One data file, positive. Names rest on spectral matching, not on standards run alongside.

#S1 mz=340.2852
83.086:114[C6H11+] 89.060:356 95.086:118[C7H11+] 97.102:100[C7H13+] 103.076:433[C5H11O2+] 133.086:198 147.102:119[C7H15O3+] 280.263:140[C18H34NO+ (loss of C2H4O2)] 298.274:247[C18H36NO2+ (loss of C2H2O)] 340.284:999[C20H38NO3+ precursor]
Annotation: Ion formula C20H38NO3+; adduct and structure open. Estimated probability 0.99. tR 430 s.

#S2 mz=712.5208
83.086:32 87.045:30 89.060:200[C4H9O2+] 103.076:173[C5H11O2+] 133.086:130 147.101:31 155.070:49 177.112:35 281.247:999[C18H33O2+] 282.251:205
Annotation: Ion C36H74NO12+, likely [M+NH4]+ of C36H70O12; structure open. Class: Fatty Acyls. Estimated probability 0.93. tR 448 s.
Possible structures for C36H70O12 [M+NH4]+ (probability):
  CCCCCCC(O)CC=CCCCCCCCC(=O)OCCOCCOCCOCCOCCOCCOCCOCCOCCO (in silico): 0.07
  CCCCCCC=CCCCCCCCC(=O)OCCOCCOCCOCCOCCOCCOCCOCCOCCOCCO (in silico): 0.03
  other: 0.90

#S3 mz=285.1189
84.045:94[C4H6NO+] 85.029:48[C4H5O2+] 95.061:67[C5H7N2+] 106.050:108[C3H8NO3+] 110.072:949[C5H8N3+] 111.075:60 116.071:59[C5H10NO2+] 156.077:999[C6H10N3O2+] 157.081:80 267.108:70[C11H15N4O4+ (loss of H2O)]
Annotation: Ion C11H17N4O5+, likely [M+H]+ of C11H16N4O5; structure open. Class: Carboxylic acids and derivatives. Estimated probability 0.99. tR 22 s.
Possible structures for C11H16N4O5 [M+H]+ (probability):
  gamma-Glu-His, NC(CCC(=O)NC(Cc1cnc[nH]1)C(=O)O)C(=O)O: 0.14
  other: 0.86

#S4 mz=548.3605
87.045:99[C4H7O2+] 89.060:999[C4H9O2+] 90.064:55 133.086:861 134.089:54 177.112:255[C8H17O4+] 178.118:39 221.142:39 503.306:138[C22H47O12+ (loss of C2H7N)] 548.364:102[C24H54NO12+ precursor]
Annotation: Ion C24H54NO12+, likely [M+NH4]+ of C24H50O12; structure open. Class: Organooxygen compounds. Estimated probability 0.94. tR 148 s.
Possible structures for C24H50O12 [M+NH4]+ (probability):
  CCOCCOCCOCCOCCOCCOCCOCCOCCOCCOCCOCCO (in silico): 0.08
  OCCOCCOCCOCCOCCCCOCCOCCOCCOCCOCCOCCO (in silico): 0.03
  other: 0.89

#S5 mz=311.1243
84.045:402[C4H6NO+] 110.073:216 123.044:166[C7H7O2+] 130.052:124 136.076:999[C8H10NO+] 147.044:156[C9H7O2+] 165.055:885[C9H9O3+] 182.081:826[C9H12NO3+] 247.108:142 311.124:111[C14H19N2O6+ precursor]
Annotation: Level 2: Glutamyltyrosine | C14H18N2O6 | [M+H]+ | N(=C(O)CCC(N)C(=O)O)C(Cc1ccc(O)cc1)C(=O)O The isomer alpha-Glutamyl-Tyrosine (NC(CCC(=O)O)C(=O)NC(Cc1ccc(O)cc1)C(=O)O) fits about as well. tR 33 s.

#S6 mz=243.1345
84.045:545[C4H6NO+] 86.097:999[C5H12N+] 114.092:570[C6H12NO+] 129.068:77 132.102:621[C6H14NO2+] 141.068:57 155.070:125 158.118:124[C8H16NO2+ (loss of C3H3NO2)] 197.128:495[C10H17N2O2+ (loss of CH2O2)] 198.132:81
Annotation: Ion C11H19N2O4+, likely [M+H]+ of C11H18N2O4; structure open. Estimated probability 0.87. tR 122 s.
Possible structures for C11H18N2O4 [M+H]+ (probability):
  Pyroglutamylleucine, CC(C)CC(NC(=O)C1CCC(=O)N1)C(=O)O: 0.13
  CC(C)CC1NC(=O)C(CCC(=O)O)NC1=O: 0.03
  other: 0.84

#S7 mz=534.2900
89.060:209[C4H9O2+] 103.076:257[C5H11O2+] 111.044:316[C6H7O2+] 149.096:406[C10H13O+] 155.070:999 173.081:387[C8H13O4+] 217.107:340[C10H17O5+] 363.106:247 517.264:962[C25H41O11+ (loss of NH3)] 518.267:354
Annotation: Formula only (level 4): ion C25H44NO11+; adduct uncertain. tR 279 s.

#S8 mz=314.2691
76.040:999[C2H6NO2+] 81.070:111[C6H9+] 83.086:98[C6H11+] 85.102:106[C6H13+] 95.086:196[C7H11+] 97.102:62[C7H13+] 103.076:45 109.102:99[C8H13+] 123.117:50[C9H15+] 239.237:61[C16H31O+ (loss of C2H5NO2)]
Annotation: [M+H]+ of N-palmitoylglycine (C18H35NO3); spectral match. CCCCCCCCCCCCCCCC(=O)NCC(=O)O Branching and double-bond position are not determined by this spectrum. (Carboxylic acids and derivatives). tR 433 s.

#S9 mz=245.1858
86.097:999[C5H12N+] 87.100:57 114.092:708[C6H12NO+] 115.095:44 132.102:32 155.070:45 158.118:164[C8H16NO2+ (loss of C4H9NO)] 203.081:29 230.056:30 245.186:520[C12H25N2O3+ precursor]
Annotation: Ion C12H25N2O3+, likely [M+H]+ of C12H24N2O3; structure open. Class: Carboxylic acids and derivatives. Estimated probability 0.94. tR 108 s.
Possible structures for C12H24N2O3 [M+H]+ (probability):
  2-(6-aminohexanoylamino)-4-methylpentanoic acid, CC(C)CC(NC(=O)CCCCCN)C(=O)O: 0.21
  2-(6-aminohexanoylamino)-3-methylpentanoic acid, CCC(C)C(NC(=O)CCCCCN)C(=O)O: 0.08
  N-(6-aminohexanoyl)-6-aminohexanoic acid, NCCCCCC(=O)NCCCCCC(=O)O: 0.07
  other: 0.64

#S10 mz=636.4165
87.045:169[C4H7O2+] 89.060:999[C4H9O2+] 90.064:96 107.071:23 131.072:46 133.086:660 134.091:63 177.112:113[C8H17O4+] 636.425:40
Annotation: Ion C28H62NO14+, likely [M+NH4]+ of C28H58O14; structure open. Class: Organooxygen compounds. Estimated probability 0.94. tR 162 s.
Possible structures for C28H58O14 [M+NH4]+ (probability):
  CCOCCOCCOCCOCCOCCOCCOCCOCCOCCOCCOCCOCCOCCO: 0.19
  OCCOCCOCCOCCOCCOCCOCCCCOCCOCCOCCOCCOCCOCCO (in silico): 0.13
  other: 0.68

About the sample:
Source: Homo sapiens
Mass spectrometer: Q Exactive
Study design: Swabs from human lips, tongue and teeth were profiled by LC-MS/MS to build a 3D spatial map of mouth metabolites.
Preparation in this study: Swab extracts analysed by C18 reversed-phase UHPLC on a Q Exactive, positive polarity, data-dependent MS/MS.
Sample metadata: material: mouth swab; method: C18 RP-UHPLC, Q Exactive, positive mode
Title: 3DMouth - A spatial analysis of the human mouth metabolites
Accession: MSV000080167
